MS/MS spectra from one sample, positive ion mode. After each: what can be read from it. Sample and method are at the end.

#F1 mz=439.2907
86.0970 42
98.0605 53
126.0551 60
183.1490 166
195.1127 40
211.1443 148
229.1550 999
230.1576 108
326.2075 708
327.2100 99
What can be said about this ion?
C22H39N4O5+; most likely C22H38N4O5 as [M+H]+. No structure assigned. It comes off at 3.2 min.
Fragment ions: 86.0970: C5H12N+ | 98.0605: C5H8NO+ | 126.0551: C6H8NO2+ | 183.1490: C10H19N2O+ | 211.1443: C11H19N2O2+ | 229.1550: C11H21N2O3+ | 326.2075: C16H28N3O4+
Possible structures for C22H38N4O5 [M+H]+ (probability): CC(C)CC(N)C(=O)N1CCCC1C(=O)N1CCCC1C(=O)NC(CC(C)C)C(=O)O (9%) | CCC(C)C(N)C(=O)N1CCCC1C(=O)N1CCCC1C(=O)NC(CC(C)C)C(=O)O (in silico) (7%) | CCC(C)C(NC(=O)C1CCCN1C(=O)C1CCCN1C(=O)C(N)CC(C)C)C(=O)O (in silico) (4%) | CCC(C)C(N)C(=O)N1CCCC1C(=O)N1CCCC1C(=O)NC(C(=O)O)C(C)CC (in silico) (4%) | not listed (76%)

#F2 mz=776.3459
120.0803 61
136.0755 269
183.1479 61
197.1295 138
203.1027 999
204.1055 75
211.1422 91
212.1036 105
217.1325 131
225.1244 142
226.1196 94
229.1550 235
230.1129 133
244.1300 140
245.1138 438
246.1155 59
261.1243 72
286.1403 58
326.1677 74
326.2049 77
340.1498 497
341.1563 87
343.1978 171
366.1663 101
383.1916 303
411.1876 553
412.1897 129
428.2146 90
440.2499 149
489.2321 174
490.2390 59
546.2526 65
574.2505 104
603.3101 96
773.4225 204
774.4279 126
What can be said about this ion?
C35H50N7O13+; most likely C35H49N7O13 as [M+H]+. No structure assigned. Class: Polypeptides. It comes off at 3.3 min.
Fragment ions: 120.0803: C8H10N+ | 136.0755: C8H10NO+ | 197.1295: C10H17N2O2+ | 212.1036: C9H14N3O3+ | 217.1325: C13H17N2O+ | 225.1244: C11H17N2O3+ | 226.1196: C10H16N3O3+ | 229.1550: C11H21N2O3+ | 261.1243: C14H17N2O3+

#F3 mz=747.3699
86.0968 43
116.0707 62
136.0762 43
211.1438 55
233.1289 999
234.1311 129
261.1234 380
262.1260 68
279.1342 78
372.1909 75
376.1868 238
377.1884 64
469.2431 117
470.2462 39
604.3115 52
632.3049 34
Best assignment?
C39H51N6O9+; most likely C39H50N6O9 as [M+H]+. No structure assigned. Class: Polypeptides. It comes off at 4.3 min.
Fragment ions: 86.0968: C5H12N+ | 116.0707: C5H10NO2+ | 136.0762: C8H10NO+ | 211.1438: C11H19N2O2+ | 233.1289: C13H17N2O2+ | 261.1234: C14H17N2O3+

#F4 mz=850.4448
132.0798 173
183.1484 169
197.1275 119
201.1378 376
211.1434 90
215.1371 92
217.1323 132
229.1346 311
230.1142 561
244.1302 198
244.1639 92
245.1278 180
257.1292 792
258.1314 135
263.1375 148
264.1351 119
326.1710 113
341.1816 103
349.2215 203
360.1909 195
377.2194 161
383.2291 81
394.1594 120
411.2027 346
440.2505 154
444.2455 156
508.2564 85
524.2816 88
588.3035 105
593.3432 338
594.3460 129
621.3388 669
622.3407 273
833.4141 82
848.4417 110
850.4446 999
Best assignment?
Unassigned. It comes off at 3.6 min.

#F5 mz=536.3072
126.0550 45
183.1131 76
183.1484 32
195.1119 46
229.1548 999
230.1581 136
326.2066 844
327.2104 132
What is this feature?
C26H42N5O7+; most likely C26H41N5O7 as [M+H]+. No structure assigned. Class: Polypeptides. It comes off at 4.0 min.
Fragment ions: 126.0550: C6H8NO2+ | 183.1131: C9H15N2O2+ | 195.1119: C10H15N2O2+ | 229.1548: C11H21N2O3+
Possible structures for C26H41N5O7 [M+H]+ (probability): CCC(C)C(NC(=O)C1CCCN1C(=O)C1CCCN1C(=O)C(NC(=O)C1CCC(=O)N1)C(C)C)C(=O)O (in silico) (10%) | CC(C)CC(NC(=O)C1CCCN1C(=O)C1CCCN1C(=O)C(NC(=O)C1CCC(=O)N1)C(C)C)C(=O)O (in silico) (6%) | not listed (84%)

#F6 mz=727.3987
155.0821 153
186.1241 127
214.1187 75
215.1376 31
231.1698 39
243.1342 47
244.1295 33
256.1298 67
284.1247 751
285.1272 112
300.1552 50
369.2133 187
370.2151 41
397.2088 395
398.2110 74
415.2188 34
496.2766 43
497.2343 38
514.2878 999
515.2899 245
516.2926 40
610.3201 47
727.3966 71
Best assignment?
C32H55N8O11+; most likely C32H54N8O11 as [M+H]+. No structure assigned. Class: Carboxylic acids and derivatives. It comes off at 3.2 min.
Fragment ions: 155.0821: C7H11N2O2+ | 186.1241: C8H16N3O2+ | 214.1187: C9H16N3O3+ | 727.3966: C32H55N8O11+ precursor
Possible structures for C32H54N8O11 [M+H]+ (probability): CCC(C)C(NC(=O)C(CCC(=O)O)NC(=O)CNC(=O)C1CCCN1C(=O)C(NC(=O)C(N)CC(N)=O)C(C)C)C(=O)NC(C(=O)O)C(C)C (in silico) (8%) | CC(C)CC(NC(=O)C(CCC(=O)O)NC(=O)CNC(=O)C1CCCN1C(=O)C(NC(=O)C(N)CC(N)=O)C(C)C)C(=O)NC(C(=O)O)C(C)C (in silico) (3%) | not listed (89%)

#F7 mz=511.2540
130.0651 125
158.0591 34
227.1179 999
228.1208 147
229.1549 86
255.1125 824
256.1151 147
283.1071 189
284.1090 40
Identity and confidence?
C27H35N4O6+; most likely C27H34N4O6 as [M+H]+. No structure assigned. It comes off at 4.4 min.
Fragment ions: 130.0651: C9H8N+ | 227.1179: C14H15N2O+ | 229.1549: C11H21N2O3+ | 255.1125: C15H15N2O2+

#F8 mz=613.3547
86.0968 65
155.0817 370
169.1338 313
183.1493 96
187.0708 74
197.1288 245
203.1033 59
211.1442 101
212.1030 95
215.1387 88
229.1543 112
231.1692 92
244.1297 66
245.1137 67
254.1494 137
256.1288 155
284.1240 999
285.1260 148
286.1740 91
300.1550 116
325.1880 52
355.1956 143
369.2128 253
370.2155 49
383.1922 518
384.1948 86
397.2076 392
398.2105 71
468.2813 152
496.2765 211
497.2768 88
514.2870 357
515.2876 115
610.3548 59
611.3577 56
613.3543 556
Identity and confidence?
C28H49N6O9+; most likely C28H48N6O9 as [M+H]+. No structure assigned. It comes off at 3.1 min.
Fragment ions: 86.0968: C5H12N+ | 155.0817: C7H11N2O2+ | 169.1338: C9H17N2O+ | 183.1493: C10H19N2O+ | 197.1288: C10H17N2O2+ | 211.1442: C11H19N2O2+ | 212.1030: C9H14N3O3+ | 215.1387: C10H19N2O3+ | 229.1543: C11H21N2O3+ | 231.1692: C11H23N2O3+ | 244.1297: C10H18N3O4+ | 254.1494: C12H20N3O3+ | 256.1288: C11H18N3O4+ | 284.1240: C12H18N3O5+ | 496.2765: C23H38N5O7+ | 514.2870: C23H40N5O8+ | 613.3543: C28H49N6O9+ precursor

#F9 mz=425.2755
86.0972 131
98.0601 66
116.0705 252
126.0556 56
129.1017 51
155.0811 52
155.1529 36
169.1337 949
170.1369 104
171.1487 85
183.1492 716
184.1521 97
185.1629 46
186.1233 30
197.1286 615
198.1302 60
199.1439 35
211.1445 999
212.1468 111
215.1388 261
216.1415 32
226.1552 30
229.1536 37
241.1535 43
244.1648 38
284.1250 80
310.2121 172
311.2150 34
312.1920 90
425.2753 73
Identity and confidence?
C21H37N4O5+; most likely C21H36N4O5 as [M+H]+. No structure assigned. It comes off at 3.1 min.
Fragment ions: 86.0972: C5H12N+ | 98.0601: C5H8NO+ | 116.0705: C5H10NO2+ | 126.0556: C6H8NO2+ | 129.1017: C6H13N2O+ | 155.0811: C7H11N2O2+ | 169.1337: C9H17N2O+ | 171.1487: C9H19N2O+ | 183.1492: C10H19N2O+ | 185.1629: C10H21N2O+ | 197.1286: C10H17N2O2+ | 211.1445: C11H19N2O2+ | 215.1388: C10H19N2O3+ | 284.1250: C12H18N3O5+ | 310.2121: C16H28N3O3+ | 312.1920: C15H26N3O4+ | 425.2753: C21H37N4O5+ precursor
Possible structures for C21H36N4O5 [M+H]+ (probability): CC(C)CC(N)C(=O)N1CCCC1C(=O)NC(C(=O)N1CCCC1C(=O)O)C(C)C (in silico) (14%) | CCC(C)C(N)C(=O)N1CCCC1C(=O)NC(C(=O)N1CCCC1C(=O)O)C(C)C (in silico) (4%) | not listed (82%)

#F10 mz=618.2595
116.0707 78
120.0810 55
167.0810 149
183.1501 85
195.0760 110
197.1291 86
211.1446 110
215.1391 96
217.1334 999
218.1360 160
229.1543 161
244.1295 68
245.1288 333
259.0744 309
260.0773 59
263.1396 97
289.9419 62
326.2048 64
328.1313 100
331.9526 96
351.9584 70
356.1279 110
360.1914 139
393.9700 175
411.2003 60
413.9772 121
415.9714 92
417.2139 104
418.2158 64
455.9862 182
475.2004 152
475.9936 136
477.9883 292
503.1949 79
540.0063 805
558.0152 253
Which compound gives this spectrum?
C29H40N5O8S+; most likely C29H39N5O8S as [M+H]+. No structure assigned. Class: Polypeptides. It comes off at 3.4 min.
Fragment ions: 116.0707: C5H10NO2+ | 120.0810: C8H10N+ | 167.0810: C8H11N2O2+ | 183.1501: C10H19N2O+ | 195.0760: C9H11N2O3+ | 197.1291: C10H17N2O2+ | 211.1446: C11H19N2O2+ | 215.1391: C10H19N2O3+ | 217.1334: C13H17N2O+ | 229.1543: C11H21N2O3+ | 244.1295: C10H18N3O4+ | 245.1288: C14H17N2O2+
Possible structures for C29H39N5O8S [M+H]+ (probability): CS(=O)CCC(NC(=O)C1CCC(=O)N1)C(=O)N1CCCC1C(=O)NC(Cc1ccccc1)C(=O)N1CCCC1C(=O)O (in silico) (20%) | not listed (80%)

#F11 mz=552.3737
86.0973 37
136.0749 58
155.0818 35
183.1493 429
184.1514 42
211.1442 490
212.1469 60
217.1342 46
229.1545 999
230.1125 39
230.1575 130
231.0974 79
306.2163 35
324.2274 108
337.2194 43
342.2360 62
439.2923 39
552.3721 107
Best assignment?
C28H50N5O6+; most likely C28H49N5O6 as [M+H]+. No structure assigned. It comes off at 4.0 min.
Fragment ions: 136.0749: C8H10NO+ | 183.1493: C10H19N2O+ | 211.1442: C11H19N2O2+ | 217.1342: C13H17N2O+ | 229.1545: C11H21N2O3+ | 231.0974: C9H15N2O5+ | 552.3721: C28H50N5O6+ precursor
Possible structures for C28H49N5O6 [M+H]+ (probability): CC(C)CC(N)C(=O)N1CCCC1C(=O)NC(CC(C)C)C(=O)N1CCCC1C(=O)NC(CC(C)C)C(=O)O (33%) | CCC(C)C(N)C(=O)N1CCCC1C(=O)NC(C(=O)N1CCCC1C(=O)NC(C(=O)O)C(C)CC)C(C)CC (in silico) (10%) | not listed (57%)

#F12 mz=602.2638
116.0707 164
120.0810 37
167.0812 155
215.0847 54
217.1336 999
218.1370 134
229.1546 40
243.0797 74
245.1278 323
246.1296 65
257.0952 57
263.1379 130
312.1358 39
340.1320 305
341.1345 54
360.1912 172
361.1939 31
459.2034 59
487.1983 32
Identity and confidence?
C29H40N5O7S+; most likely C29H39N5O7S as [M+H]+. No structure assigned. It comes off at 4.0 min.
Fragment ions: 116.0707: C5H10NO2+ | 167.0812: C8H11N2O2+ | 217.1336: C13H17N2O+ | 245.1278: C14H17N2O2+
Possible structures for C29H39N5O7S [M+H]+ (probability): CSCCC(NC(=O)C1CCC(=O)N1)C(=O)N1CCCC1C(=O)NC(Cc1ccccc1)C(=O)N1CCCC1C(=O)O (in silico) (22%) | not listed (78%)

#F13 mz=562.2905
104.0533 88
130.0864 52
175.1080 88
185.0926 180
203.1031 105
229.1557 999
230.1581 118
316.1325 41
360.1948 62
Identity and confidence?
C24H44N5O8S+; most likely C24H43N5O8S as [M+H]+. No structure assigned. It comes off at 3.2 min.
Fragment ions: 104.0533: C4H10NS+ | 130.0864: C6H12NO2+ | 175.1080: C7H15N2O3+ | 185.0926: C8H13N2O3+ | 203.1031: C8H15N2O4+ | 229.1557: C11H21N2O3+

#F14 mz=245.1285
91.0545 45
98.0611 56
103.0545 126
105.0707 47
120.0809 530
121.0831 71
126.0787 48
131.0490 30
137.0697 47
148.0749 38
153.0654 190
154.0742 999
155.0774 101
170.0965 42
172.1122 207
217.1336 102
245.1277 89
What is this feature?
The ion is C14H17N2O2+. Class: Carboxylic acids and derivatives. It comes off at 3.2 min.
Fragment ions: 91.0545: C7H7+ | 98.0611: C5H8NO+ | 103.0545: C8H7+ | 105.0707: C8H9+ | 120.0809: C8H10N+ | 137.0697: C7H9N2O+ | 153.0654: C7H9N2O2+ | 170.0965: C12H12N+ | 172.1122: C12H14N+ | 217.1336: C13H17N2O+ | 245.1277: C14H17N2O2+ precursor

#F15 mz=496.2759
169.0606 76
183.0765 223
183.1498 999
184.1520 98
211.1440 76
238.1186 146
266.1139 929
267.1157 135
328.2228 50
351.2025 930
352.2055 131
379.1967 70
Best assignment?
C23H38N5O7+; most likely C23H37N5O7 as [M+H]+. No structure assigned. Class: Polypeptides. It comes off at 3.3 min.
Fragment ions: 169.0606: C7H9N2O3+ | 183.0765: C8H11N2O3+ | 183.1498: C10H19N2O+ | 211.1440: C11H19N2O2+ | 238.1186: C11H16N3O3+ | 266.1139: C12H16N3O4+ | 351.2025: C17H27N4O4+ | 379.1967: C18H27N4O5+
Possible structures for C23H37N5O7 [M+H]+ (probability): CCC(C)C(NC(=O)C1CCCN1C(=O)CNC(=O)C1CCC(=O)N1)C(=O)NC(C(=O)O)C(C)C (in silico) (15%) | CC(C)CC(NC(=O)C1CCCN1C(=O)CNC(=O)C1CCC(=O)N1)C(=O)NC(C(=O)O)C(C)C (in silico) (4%) | not listed (81%)

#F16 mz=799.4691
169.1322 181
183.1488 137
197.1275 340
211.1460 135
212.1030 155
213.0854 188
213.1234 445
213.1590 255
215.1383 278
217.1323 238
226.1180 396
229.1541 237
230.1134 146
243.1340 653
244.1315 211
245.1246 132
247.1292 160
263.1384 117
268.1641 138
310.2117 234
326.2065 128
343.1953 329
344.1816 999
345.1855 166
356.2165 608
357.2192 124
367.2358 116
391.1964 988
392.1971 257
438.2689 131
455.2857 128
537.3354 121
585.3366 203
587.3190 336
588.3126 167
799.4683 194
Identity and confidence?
Unknown. It comes off at 3.9 min.

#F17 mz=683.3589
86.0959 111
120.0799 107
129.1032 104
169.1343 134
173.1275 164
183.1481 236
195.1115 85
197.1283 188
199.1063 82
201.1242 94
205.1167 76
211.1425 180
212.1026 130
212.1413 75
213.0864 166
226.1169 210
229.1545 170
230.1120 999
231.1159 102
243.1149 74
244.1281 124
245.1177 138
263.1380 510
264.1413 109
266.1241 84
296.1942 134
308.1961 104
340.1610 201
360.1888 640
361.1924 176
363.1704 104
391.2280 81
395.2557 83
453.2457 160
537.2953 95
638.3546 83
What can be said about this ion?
Not annotated. It comes off at 4.4 min.

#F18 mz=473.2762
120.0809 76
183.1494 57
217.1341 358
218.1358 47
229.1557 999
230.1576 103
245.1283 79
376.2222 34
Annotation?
C25H37N4O5+; most likely C25H36N4O5 as [M+H]+. No structure assigned. It comes off at 3.6 min.
Fragment ions: 120.0809: C8H10N+ | 183.1494: C10H19N2O+ | 217.1341: C13H17N2O+ | 229.1557: C11H21N2O3+ | 245.1283: C14H17N2O2+
Possible structures for C25H36N4O5 [M+H]+ (probability): CCC(C)C(NC(=O)C1CCCN1C(=O)C(Cc1ccccc1)NC(=O)C1CCCN1)C(=O)O (in silico) (19%) | CC(C)CC(NC(=O)C1CCCN1C(=O)C(Cc1ccccc1)NC(=O)C1CCCN1)C(=O)O (in silico) (3%) | not listed (78%)

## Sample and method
Source given for the study: environmental samples
Acquired on: maXis
Preparation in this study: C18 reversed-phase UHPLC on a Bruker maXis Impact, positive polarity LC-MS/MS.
Setting: cave
Material: bacterial isolate
Title: Cave Bacteria Metabolic Profiling
MassIVE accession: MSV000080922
